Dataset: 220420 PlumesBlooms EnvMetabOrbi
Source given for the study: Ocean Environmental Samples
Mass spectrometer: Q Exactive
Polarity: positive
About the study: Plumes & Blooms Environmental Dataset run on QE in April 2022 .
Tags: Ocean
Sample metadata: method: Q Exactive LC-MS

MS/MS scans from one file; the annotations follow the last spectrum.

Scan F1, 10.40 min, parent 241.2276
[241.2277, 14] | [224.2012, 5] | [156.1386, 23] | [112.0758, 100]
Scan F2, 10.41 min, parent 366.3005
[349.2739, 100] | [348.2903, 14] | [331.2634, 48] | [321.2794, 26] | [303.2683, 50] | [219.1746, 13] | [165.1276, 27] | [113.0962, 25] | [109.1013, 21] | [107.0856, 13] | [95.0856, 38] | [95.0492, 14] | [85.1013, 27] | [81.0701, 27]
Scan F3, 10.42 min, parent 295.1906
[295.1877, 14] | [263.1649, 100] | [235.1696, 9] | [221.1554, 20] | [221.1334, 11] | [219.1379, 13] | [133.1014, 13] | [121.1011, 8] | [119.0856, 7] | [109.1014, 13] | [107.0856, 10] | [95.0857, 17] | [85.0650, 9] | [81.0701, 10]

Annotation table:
F1 (241.2276): Fragments: 224.2012 C14H26NO+, 156.1386 C9H18NO+, 112.0758 C6H10NO+. Composition C14H29N2O+; not identified further.
Chance of each structure for C14H28N2O [M+H]+: N,N-dibutylpiperidine-1-carboxamide, CCCCN(CCCC)C(=O)N1CCCCC1: 30%; something else: 70%
F2 (366.3005): Assigned ions: 349.2739 C22H37O3+, 303.2683 C21H35O+. Composition C22H40NO3+; not identified further.
F3 (295.1906): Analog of Methyl jasmonate (CCC=CCC1C(=O)CCC1CC(=O)OC); mass difference +70.0419, +C4H6O. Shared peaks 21, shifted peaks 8. Likely C17H26O4, observed as [M+H]+. The formula is firmer than the structure.
